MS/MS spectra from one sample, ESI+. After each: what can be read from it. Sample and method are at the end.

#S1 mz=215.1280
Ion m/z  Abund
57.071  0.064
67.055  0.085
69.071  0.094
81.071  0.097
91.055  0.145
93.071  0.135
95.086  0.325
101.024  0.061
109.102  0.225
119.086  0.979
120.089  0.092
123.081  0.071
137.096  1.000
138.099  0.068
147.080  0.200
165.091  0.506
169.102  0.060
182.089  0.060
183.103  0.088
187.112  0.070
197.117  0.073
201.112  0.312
Level 3: related to the [M+H]+ ion of 10-Methoxy-10-oxodecanoic acid, COC(=O)CCCCCCCCC(=O)O, with -H2 (-2.0157 Da). Ion C11H19O4+, neutral C11H18O4. Treat the relationship as a lead only. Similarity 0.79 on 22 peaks. It comes off at 528 s.
Annotated peaks: m/z 201.112 C10H17O4+ loss of CH2 | m/z 183.103 C10H15O3+ loss of CH4O | m/z 165.091 C10H13O2+ loss of CH6O2 | m/z 147.080 C10H11O+ loss of CH8O3 | m/z 137.096 C9H13O+ loss of C2H6O3 | m/z 119.086 C9H11+ loss of C2H8O4 | m/z 109.102 C8H13+ loss of C3H6O4 | m/z 95.086 C7H11+ loss of C4H8O4 | m/z 93.071 C7H9+ loss of C4H10O4 | m/z 91.055 C7H7+ loss of C4H12O4 | m/z 81.071 C6H9+ loss of C5H10O4 | m/z 69.071 C5H9+ loss of C6H10O4 | m/z 67.055 C5H7+ loss of C6H12O4 | m/z 57.071 C4H9+ loss of C7H10O4

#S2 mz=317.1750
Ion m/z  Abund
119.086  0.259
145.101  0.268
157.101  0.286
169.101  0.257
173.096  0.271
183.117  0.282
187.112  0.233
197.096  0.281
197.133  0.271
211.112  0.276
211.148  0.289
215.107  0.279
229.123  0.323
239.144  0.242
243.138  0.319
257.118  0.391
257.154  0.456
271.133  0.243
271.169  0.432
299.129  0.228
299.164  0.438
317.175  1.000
Ion formula C19H25O4+; adduct and structure open. It comes off at 523 s.
Annotated peaks: m/z 317.175 C19H25O4+ (precursor) | m/z 299.164 C19H23O3+ loss of H2O | m/z 271.169 C18H23O2+ loss of CH2O2 | m/z 271.133 C17H19O3+ loss of C2H6O | m/z 257.154 C17H21O2+ loss of C2H4O2 | m/z 257.118 C16H17O3+ loss of C3H8O | m/z 243.138 C16H19O2+ loss of C3H6O2 | m/z 239.144 C17H19O+ loss of C2H6O3 | m/z 229.123 C15H17O2+ loss of C4H8O2 | m/z 215.107 C14H15O2+ loss of C5H10O2 | m/z 211.148 C16H19+ loss of C3H6O4 | m/z 211.112 C15H15O+ loss of C4H10O3 | m/z 197.133 C15H17+ loss of C4H8O4 | m/z 197.096 C14H13O+ loss of C5H12O3 | m/z 187.112 C13H15O+ loss of C6H10O3 | m/z 183.117 C14H15+ loss of C5H10O4 | m/z 173.096 C12H13O+ loss of C7H12O3 | m/z 169.101 C13H13+ loss of C6H12O4 | m/z 157.101 C12H13+ loss of C7H12O4 | m/z 145.101 C11H13+ loss of C8H12O4 | m/z 119.086 C9H11+ loss of C10H14O4

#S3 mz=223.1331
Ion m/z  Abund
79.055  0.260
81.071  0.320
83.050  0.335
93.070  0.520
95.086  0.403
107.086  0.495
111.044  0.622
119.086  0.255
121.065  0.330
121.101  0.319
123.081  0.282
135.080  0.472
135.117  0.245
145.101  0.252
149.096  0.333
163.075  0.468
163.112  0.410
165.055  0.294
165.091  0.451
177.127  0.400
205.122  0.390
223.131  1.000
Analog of Eremofortin B (CC(C)=C1CC2(C)C(=CC1=O)C1OC1C(O)C2C); mass difference -26.0157, -C2H2. Ion C13H19O3+, neutral C13H18O3. Treat the relationship as a lead only. It comes off at 521 s.
Annotated peaks: m/z 223.131 C13H19O3+ (precursor) | m/z 205.122 C13H17O2+ loss of H2O | m/z 177.127 C12H17O+ loss of CH2O2 | m/z 165.091 C10H13O2+ loss of C3H6O | m/z 163.112 C11H15O+ loss of C2H4O2 | m/z 163.075 C10H11O2+ loss of C3H8O | m/z 149.096 C10H13O+ loss of C3H6O2 | m/z 145.101 C11H13+ loss of C2H6O3 | m/z 135.117 C10H15+ loss of C3H4O3 | m/z 135.080 C9H11O+ loss of C4H8O2 | m/z 121.065 C8H9O+ loss of C5H10O2 | m/z 119.086 C9H11+ loss of C4H8O3 | m/z 111.044 C6H7O2+ loss of C7H12O | m/z 107.086 C8H11+ loss of C5H8O3 | m/z 95.086 C7H11+ loss of C6H8O3 | m/z 93.070 C7H9+ loss of C6H10O3 | m/z 83.050 C5H7O+ loss of C8H12O2 | m/z 81.071 C6H9+ loss of C7H10O3 | m/z 79.055 C6H7+ loss of C7H12O3

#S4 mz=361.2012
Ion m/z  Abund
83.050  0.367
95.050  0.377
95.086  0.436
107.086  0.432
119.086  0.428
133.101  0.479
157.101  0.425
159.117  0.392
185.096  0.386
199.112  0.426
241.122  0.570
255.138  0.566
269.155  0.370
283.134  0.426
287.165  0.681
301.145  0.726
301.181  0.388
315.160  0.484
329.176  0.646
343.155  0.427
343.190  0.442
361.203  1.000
Ion formula C21H29O5+; adduct and structure open. It comes off at 526 s.
Annotated peaks: m/z 361.203 C21H29O5+ (precursor) | m/z 329.176 C20H25O4+ loss of CH4O | m/z 315.160 C19H23O4+ loss of C2H6O | m/z 301.181 C19H25O3+ loss of C2H4O2 | m/z 301.145 C18H21O4+ loss of C3H8O | m/z 287.165 C18H23O3+ loss of C3H6O2 | m/z 283.134 C18H19O3+ loss of C3H10O2 | m/z 269.155 C18H21O2+ loss of C3H8O3 | m/z 255.138 C17H19O2+ loss of C4H10O3 | m/z 241.122 C16H17O2+ loss of C5H12O3 | m/z 199.112 C14H15O+ loss of C7H14O4 | m/z 185.096 C13H13O+ loss of C8H16O4 | m/z 159.117 C12H15+ | m/z 157.101 C12H13+ | m/z 119.086 C9H11+ | m/z 107.086 C8H11+ | m/z 95.086 C7H11+ | m/z 95.050 C6H7O+ | m/z 83.050 C5H7O+

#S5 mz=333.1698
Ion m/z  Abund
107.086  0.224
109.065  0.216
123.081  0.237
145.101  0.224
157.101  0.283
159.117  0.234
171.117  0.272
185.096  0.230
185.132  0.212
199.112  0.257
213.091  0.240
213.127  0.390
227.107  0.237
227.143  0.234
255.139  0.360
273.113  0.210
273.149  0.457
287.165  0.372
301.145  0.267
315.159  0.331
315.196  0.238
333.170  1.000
Ion formula C19H25O5+; adduct and structure open. It comes off at 533 s.
Annotated peaks: m/z 333.170 C19H25O5+ (precursor) | m/z 315.159 C19H23O4+ loss of H2O | m/z 301.145 C18H21O4+ loss of CH4O | m/z 287.165 C18H23O3+ loss of CH2O2 | m/z 273.149 C17H21O3+ loss of C2H4O2 | m/z 273.113 C16H17O4+ loss of C3H8O | m/z 255.139 C17H19O2+ loss of C2H6O3 | m/z 227.143 C16H19O+ loss of C3H6O4 | m/z 227.107 C15H15O2+ loss of C4H10O3 | m/z 213.127 C15H17O+ loss of C4H8O4 | m/z 213.091 C14H13O2+ loss of C5H12O3 | m/z 199.112 C14H15O+ loss of C5H10O4 | m/z 185.096 C13H13O+ loss of C6H12O4 | m/z 171.117 C13H15+ loss of C6H10O5 | m/z 159.117 C12H15+ loss of C7H10O5 | m/z 157.101 C12H13+ loss of C7H12O5 | m/z 145.101 C11H13+ loss of C8H12O5 | m/z 109.065 C7H9O+ | m/z 107.086 C8H11+

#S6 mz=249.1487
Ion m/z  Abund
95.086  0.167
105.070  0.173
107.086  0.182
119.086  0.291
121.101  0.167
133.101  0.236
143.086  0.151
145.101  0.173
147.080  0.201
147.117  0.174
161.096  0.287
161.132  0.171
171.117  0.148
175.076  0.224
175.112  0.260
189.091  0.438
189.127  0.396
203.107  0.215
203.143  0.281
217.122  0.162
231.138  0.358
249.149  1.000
Ion C15H21O3+, likely [M+H]+ of C15H20O3; structure open. It comes off at 526 s.
Annotated peaks: m/z 249.149 C15H21O3+ (precursor) | m/z 231.138 C15H19O2+ loss of H2O | m/z 203.143 C14H19O+ loss of CH2O2 | m/z 203.107 C13H15O2+ loss of C2H6O | m/z 189.127 C13H17O+ loss of C2H4O2 | m/z 189.091 C12H13O2+ loss of C3H8O | m/z 175.112 C12H15O+ loss of C3H6O2 | m/z 175.076 C11H11O2+ loss of C4H10O | m/z 171.117 C13H15+ loss of C2H6O3 | m/z 161.132 C12H17+ loss of C3H4O3 | m/z 161.096 C11H13O+ loss of C4H8O2 | m/z 147.117 C11H15+ loss of C4H6O3 | m/z 147.080 C10H11O+ loss of C5H10O2 | m/z 145.101 C11H13+ loss of C4H8O3 | m/z 143.086 C11H11+ loss of C4H10O3 | m/z 119.086 C9H11+ loss of C6H10O3 | m/z 107.086 C8H11+ loss of C7H10O3 | m/z 105.070 C8H9+ loss of C7H12O3 | m/z 95.086 C7H11+ loss of C8H10O3

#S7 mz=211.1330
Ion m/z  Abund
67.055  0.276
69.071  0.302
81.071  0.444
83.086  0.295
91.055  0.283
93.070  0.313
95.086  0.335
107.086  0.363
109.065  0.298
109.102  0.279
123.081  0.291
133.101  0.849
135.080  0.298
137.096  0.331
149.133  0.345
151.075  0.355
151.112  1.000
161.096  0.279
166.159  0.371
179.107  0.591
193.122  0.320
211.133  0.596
Ion formula C12H19O3+; adduct and structure open. It comes off at 520 s.
Annotated peaks: m/z 211.133 C12H19O3+ (precursor) | m/z 193.122 C12H17O2+ loss of H2O | m/z 179.107 C11H15O2+ loss of CH4O | m/z 161.096 C11H13O+ loss of CH6O2 | m/z 151.112 C10H15O+ loss of C2H4O2 | m/z 151.075 C9H11O2+ loss of C3H8O | m/z 149.133 C11H17+ loss of CH2O3 | m/z 137.096 C9H13O+ loss of C3H6O2 | m/z 135.080 C9H11O+ loss of C3H8O2 | m/z 109.102 C8H13+ loss of C4H6O3 | m/z 109.065 C7H9O+ loss of C5H10O2 | m/z 107.086 C8H11+ loss of C4H8O3 | m/z 95.086 C7H11+ loss of C5H8O3 | m/z 93.070 C7H9+ loss of C5H10O3 | m/z 91.055 C7H7+ loss of C5H12O3 | m/z 83.086 C6H11+ loss of C6H8O3 | m/z 81.071 C6H9+ loss of C6H10O3 | m/z 69.071 C5H9+ loss of C7H10O3 | m/z 67.055 C5H7+ loss of C7H12O3

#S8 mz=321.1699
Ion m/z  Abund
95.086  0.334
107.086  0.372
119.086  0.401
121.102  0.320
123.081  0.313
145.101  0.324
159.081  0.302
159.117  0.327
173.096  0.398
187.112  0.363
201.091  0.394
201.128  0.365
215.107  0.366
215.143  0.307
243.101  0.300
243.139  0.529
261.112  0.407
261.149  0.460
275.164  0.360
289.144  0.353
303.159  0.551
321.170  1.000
Ion C18H25O5+, likely [M+H]+ of C18H24O5; structure open. It comes off at 534 s.
Annotated peaks: m/z 321.170 C18H25O5+ (precursor) | m/z 303.159 C18H23O4+ loss of H2O | m/z 289.144 C17H21O4+ loss of CH4O | m/z 275.164 C17H23O3+ loss of CH2O2 | m/z 261.149 C16H21O3+ loss of C2H4O2 | m/z 261.112 C15H17O4+ loss of C3H8O | m/z 243.139 C16H19O2+ loss of C2H6O3 | m/z 215.107 C14H15O2+ loss of C4H10O3 | m/z 201.128 C14H17O+ loss of C4H8O4 | m/z 201.091 C13H13O2+ loss of C5H12O3 | m/z 187.112 C13H15O+ loss of C5H10O4 | m/z 173.096 C12H13O+ loss of C6H12O4 | m/z 159.117 C12H15+ loss of C6H10O5 | m/z 159.081 C11H11O+ loss of C7H14O4 | m/z 145.101 C11H13+ loss of C7H12O5 | m/z 119.086 C9H11+ | m/z 107.086 C8H11+ | m/z 95.086 C7H11+

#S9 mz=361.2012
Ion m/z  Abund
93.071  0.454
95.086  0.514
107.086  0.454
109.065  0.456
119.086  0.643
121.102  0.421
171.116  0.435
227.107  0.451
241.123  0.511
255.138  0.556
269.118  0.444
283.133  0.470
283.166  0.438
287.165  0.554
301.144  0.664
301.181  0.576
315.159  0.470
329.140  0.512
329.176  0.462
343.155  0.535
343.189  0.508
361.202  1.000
Ion formula C21H29O5+; adduct and structure open. It comes off at 536 s.
Annotated peaks: m/z 361.202 C21H29O5+ (precursor) | m/z 329.176 C20H25O4+ loss of CH4O | m/z 301.181 C19H25O3+ loss of C2H4O2 | m/z 301.144 C18H21O4+ loss of C3H8O | m/z 287.165 C18H23O3+ loss of C3H6O2 | m/z 283.133 C18H19O3+ loss of C3H10O2 | m/z 255.138 C17H19O2+ loss of C4H10O3 | m/z 241.123 C16H17O2+ loss of C5H12O3 | m/z 227.107 C15H15O2+ loss of C6H14O3 | m/z 171.116 C13H15+ loss of C8H14O5 | m/z 119.086 C9H11+ | m/z 109.065 C7H9O+ | m/z 107.086 C8H11+ | m/z 95.086 C7H11+ | m/z 93.071 C7H9+

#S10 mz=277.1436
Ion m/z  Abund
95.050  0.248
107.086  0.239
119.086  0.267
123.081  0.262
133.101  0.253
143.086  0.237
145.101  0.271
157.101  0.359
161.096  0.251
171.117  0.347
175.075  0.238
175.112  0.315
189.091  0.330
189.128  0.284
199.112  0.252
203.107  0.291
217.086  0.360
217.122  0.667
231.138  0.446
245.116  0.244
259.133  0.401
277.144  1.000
Ion formula C16H21O4+; adduct and structure open. It comes off at 524 s.
Annotated peaks: m/z 277.144 C16H21O4+ (precursor) | m/z 259.133 C16H19O3+ loss of H2O | m/z 231.138 C15H19O2+ loss of CH2O2 | m/z 217.122 C14H17O2+ loss of C2H4O2 | m/z 217.086 C13H13O3+ loss of C3H8O | m/z 203.107 C13H15O2+ loss of C3H6O2 | m/z 199.112 C14H15O+ loss of C2H6O3 | m/z 189.128 C13H17O+ loss of C3H4O3 | m/z 189.091 C12H13O2+ loss of C4H8O2 | m/z 175.112 C12H15O+ loss of C4H6O3 | m/z 175.075 C11H11O2+ loss of C5H10O2 | m/z 171.117 C13H15+ loss of C3H6O4 | m/z 161.096 C11H13O+ loss of C5H8O3 | m/z 157.101 C12H13+ loss of C4H8O4 | m/z 145.101 C11H13+ loss of C5H8O4 | m/z 143.086 C11H11+ loss of C5H10O4 | m/z 119.086 C9H11+ loss of C7H10O4 | m/z 107.086 C8H11+ loss of C8H10O4 | m/z 95.050 C6H7O+ loss of C10H14O3

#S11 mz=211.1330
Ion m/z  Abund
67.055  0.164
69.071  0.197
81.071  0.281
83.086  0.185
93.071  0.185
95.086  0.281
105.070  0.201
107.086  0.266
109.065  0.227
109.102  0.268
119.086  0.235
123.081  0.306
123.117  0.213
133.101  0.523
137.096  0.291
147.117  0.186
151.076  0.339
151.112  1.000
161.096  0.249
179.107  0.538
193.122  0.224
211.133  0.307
Ion formula C12H19O3+; adduct and structure open. It comes off at 533 s.
Annotated peaks: m/z 211.133 C12H19O3+ (precursor) | m/z 193.122 C12H17O2+ loss of H2O | m/z 179.107 C11H15O2+ loss of CH4O | m/z 161.096 C11H13O+ loss of CH6O2 | m/z 151.112 C10H15O+ loss of C2H4O2 | m/z 151.076 C9H11O2+ loss of C3H8O | m/z 147.117 C11H15+ loss of CH2O2 + H2O | m/z 137.096 C9H13O+ loss of C3H6O2 | m/z 123.117 C9H15+ loss of C3H4O3 | m/z 119.086 C9H11+ loss of C3H8O3 | m/z 109.102 C8H13+ loss of C4H6O3 | m/z 109.065 C7H9O+ loss of C5H10O2 | m/z 107.086 C8H11+ loss of C4H8O3 | m/z 105.070 C8H9+ loss of C4H10O3 | m/z 95.086 C7H11+ loss of C5H8O3 | m/z 93.071 C7H9+ loss of C5H10O3 | m/z 83.086 C6H11+ loss of C6H8O3 | m/z 81.071 C6H9+ loss of C6H10O3 | m/z 69.071 C5H9+ loss of C7H10O3 | m/z 67.055 C5H7+ loss of C7H12O3

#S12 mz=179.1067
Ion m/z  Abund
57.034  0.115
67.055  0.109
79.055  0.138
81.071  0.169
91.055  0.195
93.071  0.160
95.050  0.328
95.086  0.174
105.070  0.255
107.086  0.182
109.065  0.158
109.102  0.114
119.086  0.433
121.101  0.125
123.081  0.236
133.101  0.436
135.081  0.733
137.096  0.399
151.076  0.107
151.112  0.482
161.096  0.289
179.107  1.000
Ion formula C11H15O2+; adduct and structure open. It comes off at 527 s.
Annotated peaks: m/z 179.107 C11H15O2+ (precursor) | m/z 161.096 C11H13O+ loss of H2O | m/z 151.112 C10H15O+ loss of CO | m/z 151.076 C9H11O2+ loss of C2H4 | m/z 137.096 C9H13O+ loss of C2H2O | m/z 135.081 C9H11O+ loss of C2H4O | m/z 119.086 C9H11+ loss of C2H4O2 | m/z 109.102 C8H13+ loss of C3H2O2 | m/z 109.065 C7H9O+ loss of C4H6O | m/z 107.086 C8H11+ loss of C3H4O2 | m/z 105.070 C8H9+ loss of C3H6O2 | m/z 95.086 C7H11+ loss of C4H4O2 | m/z 95.050 C6H7O+ loss of C5H8O | m/z 93.071 C7H9+ loss of C4H6O2 | m/z 91.055 C7H7+ loss of C4H8O2 | m/z 81.071 C6H9+ loss of C5H6O2 | m/z 79.055 C6H7+ loss of C5H8O2 | m/z 67.055 C5H7+ loss of C6H8O2 | m/z 57.034 C3H5O+ loss of C8H10O

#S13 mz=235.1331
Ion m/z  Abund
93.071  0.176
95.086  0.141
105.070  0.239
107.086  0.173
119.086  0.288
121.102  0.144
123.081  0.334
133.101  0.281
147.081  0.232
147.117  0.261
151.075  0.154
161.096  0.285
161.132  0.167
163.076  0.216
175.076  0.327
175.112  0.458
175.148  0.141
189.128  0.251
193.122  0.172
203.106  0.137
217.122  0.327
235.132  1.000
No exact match. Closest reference: artemisinin, CC1CCC2C(C)C(=O)OC3OC4(C)CCC1C32OO4 ([M+H-H2O]+ 265.1434), shifted by -30.0106 (-CH2O). Ion formula C14H19O3+. Treat the relationship as a lead only. It comes off at 530 s.
Annotated peaks: m/z 235.132 C14H19O3+ (precursor) | m/z 217.122 C14H17O2+ loss of H2O | m/z 189.128 C13H17O+ loss of CH2O2 | m/z 175.112 C12H15O+ loss of C2H4O2 | m/z 161.132 C12H17+ loss of C2H2O3 | m/z 161.096 C11H13O+ loss of C3H6O2 | m/z 151.075 C9H11O2+ loss of C5H8O | m/z 147.117 C11H15+ loss of C3H4O3 | m/z 147.081 C10H11O+ loss of C4H8O2 | m/z 119.086 C9H11+ loss of C5H8O3 | m/z 107.086 C8H11+ loss of C6H8O3 | m/z 105.070 C8H9+ loss of C6H10O3 | m/z 95.086 C7H11+ loss of C7H8O3 | m/z 93.071 C7H9+ loss of C7H10O3

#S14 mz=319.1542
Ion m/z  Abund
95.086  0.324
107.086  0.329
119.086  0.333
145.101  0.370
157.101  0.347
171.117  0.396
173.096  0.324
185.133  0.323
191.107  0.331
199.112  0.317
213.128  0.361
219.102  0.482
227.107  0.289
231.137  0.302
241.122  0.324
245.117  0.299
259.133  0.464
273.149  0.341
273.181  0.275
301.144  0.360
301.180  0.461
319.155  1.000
Ion formula C18H23O5+; adduct and structure open. It comes off at 535 s.
Annotated peaks: m/z 319.155 C18H23O5+ (precursor) | m/z 301.144 C18H21O4+ loss of H2O | m/z 273.149 C17H21O3+ loss of CH2O2 | m/z 259.133 C16H19O3+ loss of C2H4O2 | m/z 241.122 C16H17O2+ loss of C2H6O3 | m/z 227.107 C15H15O2+ loss of C3H8O3 | m/z 219.102 C13H15O3+ loss of C5H8O2 | m/z 213.128 C15H17O+ loss of C3H6O4 | m/z 199.112 C14H15O+ loss of C4H8O4 | m/z 191.107 C12H15O2+ loss of C6H8O3 | m/z 185.133 C14H17+ loss of C4H6O5 | m/z 173.096 C12H13O+ loss of C6H10O4 | m/z 171.117 C13H15+ loss of C5H8O5 | m/z 157.101 C12H13+ loss of C6H10O5 | m/z 145.101 C11H13+ loss of C7H10O5 | m/z 119.086 C9H11+ | m/z 107.086 C8H11+ | m/z 95.086 C7H11+

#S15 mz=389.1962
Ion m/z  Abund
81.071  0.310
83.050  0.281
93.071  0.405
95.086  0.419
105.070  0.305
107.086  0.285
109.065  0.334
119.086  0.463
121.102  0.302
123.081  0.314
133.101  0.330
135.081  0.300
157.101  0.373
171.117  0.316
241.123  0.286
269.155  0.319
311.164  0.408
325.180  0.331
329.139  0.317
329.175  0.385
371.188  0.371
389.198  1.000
Ion formula C22H29O6+; adduct and structure open. It comes off at 523 s.
Annotated peaks: m/z 389.198 C22H29O6+ (precursor) | m/z 371.188 C22H27O5+ loss of H2O | m/z 329.175 C20H25O4+ loss of C2H4O2 | m/z 329.139 C19H21O5+ loss of C3H8O | m/z 325.180 C21H25O3+ loss of CH2O2 + H2O | m/z 311.164 C20H23O3+ loss of C2H6O3 | m/z 269.155 C18H21O2+ loss of C4H8O4 | m/z 241.123 C16H17O2+ loss of C6H12O4 | m/z 171.117 C13H15+ | m/z 157.101 C12H13+ | m/z 135.081 C9H11O+ | m/z 119.086 C9H11+ | m/z 109.065 C7H9O+ | m/z 107.086 C8H11+ | m/z 105.070 C8H9+ | m/z 95.086 C7H11+ | m/z 93.071 C7H9+ | m/z 83.050 C5H7O+ | m/z 81.071 C6H9+

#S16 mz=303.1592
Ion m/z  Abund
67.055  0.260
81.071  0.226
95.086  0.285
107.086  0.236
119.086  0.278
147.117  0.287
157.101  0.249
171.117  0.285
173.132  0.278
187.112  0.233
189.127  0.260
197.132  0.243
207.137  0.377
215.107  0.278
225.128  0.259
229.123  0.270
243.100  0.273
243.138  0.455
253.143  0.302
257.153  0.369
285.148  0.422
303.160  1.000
Ion formula C18H23O4+; adduct and structure open. It comes off at 532 s.
Chance of each structure for C18H22O4 [M+H]+: CC(C=CC=C(C)C(=O)O)=CC=CC=C(C)C=C(C)C(=O)O 0.06 | COC(=O)C1(C)C2C=CC3C2C2C1C=CC2C3(C)C(=O)OC 0.04 | none of these 0.90
Annotated peaks: m/z 303.160 C18H23O4+ (precursor) | m/z 285.148 C18H21O3+ loss of H2O | m/z 253.143 C14H21O4+ loss of C4H2 | m/z 243.138 C16H19O2+ loss of C2H4O2 | m/z 229.123 C15H17O2+ loss of C3H6O2 | m/z 225.128 C16H17O+ loss of C2H6O3 | m/z 215.107 C14H15O2+ loss of C4H8O2 | m/z 197.132 C15H17+ loss of C3H6O4 | m/z 189.127 C13H17O+ loss of C5H6O3 | m/z 187.112 C13H15O+ loss of C5H8O3 | m/z 173.132 C13H17+ loss of C5H6O4 | m/z 171.117 C13H15+ loss of C5H8O4 | m/z 157.101 C12H13+ loss of C6H10O4 | m/z 147.117 C11H15+ loss of C7H8O4 | m/z 119.086 C9H11+ loss of C9H12O4 | m/z 107.086 C8H11+ loss of C10H12O4 | m/z 95.086 C7H11+ | m/z 81.071 C6H9+ | m/z 67.055 C5H7+

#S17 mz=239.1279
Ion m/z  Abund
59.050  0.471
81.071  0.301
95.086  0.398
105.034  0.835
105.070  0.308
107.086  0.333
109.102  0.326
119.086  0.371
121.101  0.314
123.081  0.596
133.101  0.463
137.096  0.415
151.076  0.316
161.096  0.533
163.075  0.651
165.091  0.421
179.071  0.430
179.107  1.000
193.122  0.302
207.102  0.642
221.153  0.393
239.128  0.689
Ion C13H19O4+, likely [M+H]+ of C13H18O4; structure open. It comes off at 536 s.
Annotated peaks: m/z 239.128 C13H19O4+ (precursor) | m/z 207.102 C12H15O3+ loss of CH4O | m/z 193.122 C12H17O2+ loss of CH2O2 | m/z 179.107 C11H15O2+ loss of C2H4O2 | m/z 179.071 C10H11O3+ loss of C3H8O | m/z 165.091 C10H13O2+ loss of C3H6O2 | m/z 163.075 C10H11O2+ loss of C3H8O2 | m/z 161.096 C11H13O+ loss of C2H6O3 | m/z 151.076 C9H11O2+ loss of C4H8O2 | m/z 137.096 C9H13O+ loss of C4H6O3 | m/z 119.086 C9H11+ loss of C4H8O4 | m/z 109.102 C8H13+ loss of C5H6O4 | m/z 107.086 C8H11+ loss of C5H8O4 | m/z 105.070 C8H9+ loss of C5H10O4 | m/z 105.034 C7H5O+ loss of C6H14O3 | m/z 95.086 C7H11+ loss of C6H8O4 | m/z 81.071 C6H9+ loss of C7H10O4 | m/z 59.050 C3H7O+ loss of C10H12O3

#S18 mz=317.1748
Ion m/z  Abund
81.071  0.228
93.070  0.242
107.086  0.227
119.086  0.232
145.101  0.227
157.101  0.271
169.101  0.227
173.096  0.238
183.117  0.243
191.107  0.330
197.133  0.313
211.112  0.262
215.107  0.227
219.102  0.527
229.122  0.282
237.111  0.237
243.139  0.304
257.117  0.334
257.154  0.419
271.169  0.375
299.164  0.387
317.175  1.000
Ion formula C19H25O4+; adduct and structure open. It comes off at 536 s.
Annotated peaks: m/z 317.175 C19H25O4+ (precursor) | m/z 299.164 C19H23O3+ loss of H2O | m/z 271.169 C18H23O2+ loss of CH2O2 | m/z 257.154 C17H21O2+ loss of C2H4O2 | m/z 257.117 C16H17O3+ loss of C3H8O | m/z 243.139 C16H19O2+ loss of C3H6O2 | m/z 229.122 C15H17O2+ loss of C4H8O2 | m/z 219.102 C13H15O3+ loss of C6H10O | m/z 215.107 C14H15O2+ loss of C5H10O2 | m/z 211.112 C15H15O+ loss of C4H10O3 | m/z 197.133 C15H17+ loss of C4H8O4 | m/z 191.107 C12H15O2+ loss of C7H10O2 | m/z 183.117 C14H15+ loss of C5H10O4 | m/z 173.096 C12H13O+ loss of C7H12O3 | m/z 157.101 C12H13+ loss of C7H12O4 | m/z 145.101 C11H13+ loss of C8H12O4 | m/z 119.086 C9H11+ loss of C10H14O4 | m/z 107.086 C8H11+ | m/z 93.070 C7H9+ | m/z 81.071 C6H9+

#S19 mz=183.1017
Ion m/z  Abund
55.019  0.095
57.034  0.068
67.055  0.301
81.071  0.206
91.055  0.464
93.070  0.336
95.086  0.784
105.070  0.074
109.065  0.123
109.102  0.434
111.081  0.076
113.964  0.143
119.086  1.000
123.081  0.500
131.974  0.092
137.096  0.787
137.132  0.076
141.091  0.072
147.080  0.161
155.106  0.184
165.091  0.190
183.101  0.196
Ion formula C10H15O3+; adduct and structure open. It comes off at 521 s.
Annotated peaks: m/z 183.101 C10H15O3+ (precursor) | m/z 165.091 C10H13O2+ loss of H2O | m/z 155.106 C9H15O2+ loss of CO | m/z 147.080 C10H11O+ loss of 2 H2O | m/z 141.091 C8H13O2+ loss of C2H2O | m/z 137.096 C9H13O+ loss of CH2O2 | m/z 119.086 C9H11+ loss of CH2O2 + H2O | m/z 111.081 C7H11O+ loss of C3H4O2 | m/z 109.102 C8H13+ loss of C2H2O3 | m/z 109.065 C7H9O+ loss of C3H6O2 | m/z 105.070 C8H9+ loss of C2H6O3 | m/z 95.086 C7H11+ loss of C3H4O3 | m/z 93.070 C7H9+ loss of C3H6O3 | m/z 91.055 C7H7+ loss of C3H8O3 | m/z 81.071 C6H9+ loss of C4H6O3 | m/z 67.055 C5H7+ loss of C5H8O3 | m/z 57.034 C3H5O+ loss of C7H10O2 | m/z 55.019 C3H3O+ loss of C7H12O2

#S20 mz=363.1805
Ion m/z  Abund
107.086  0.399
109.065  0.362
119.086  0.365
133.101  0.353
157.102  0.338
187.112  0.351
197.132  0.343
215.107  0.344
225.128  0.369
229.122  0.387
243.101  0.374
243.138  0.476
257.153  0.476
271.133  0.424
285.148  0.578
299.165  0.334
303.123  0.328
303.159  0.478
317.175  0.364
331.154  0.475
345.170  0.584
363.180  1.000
Ion C20H27O6+, likely [M+H]+ of C20H26O6; structure open. It comes off at 529 s.
Annotated peaks: m/z 363.180 C20H27O6+ (precursor) | m/z 345.170 C20H25O5+ loss of H2O | m/z 331.154 C19H23O5+ loss of CH4O | m/z 317.175 C19H25O4+ loss of CH2O2 | m/z 303.159 C18H23O4+ loss of C2H4O2 | m/z 303.123 C17H19O5+ loss of C3H8O | m/z 299.165 C19H23O3+ loss of CH2O2 + H2O | m/z 285.148 C18H21O3+ loss of C2H6O3 | m/z 271.133 C17H19O3+ loss of C3H8O3 | m/z 243.138 C16H19O2+ loss of C4H8O4 | m/z 229.122 C15H17O2+ loss of C5H10O4 | m/z 225.128 C16H17O+ loss of C4H10O5 | m/z 215.107 C14H15O2+ loss of C6H12O4 | m/z 197.132 C15H17+ loss of C5H10O6 | m/z 187.112 C13H15O+ loss of C7H12O5 | m/z 157.102 C12H13+ | m/z 119.086 C9H11+ | m/z 109.065 C7H9O+ | m/z 107.086 C8H11+

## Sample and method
Listed for the study as a whole: Synechococcus, environmental samples
Acquired on: Q Exactive
Method: Neg mode, MS1
Material: marine DOM
Dataset: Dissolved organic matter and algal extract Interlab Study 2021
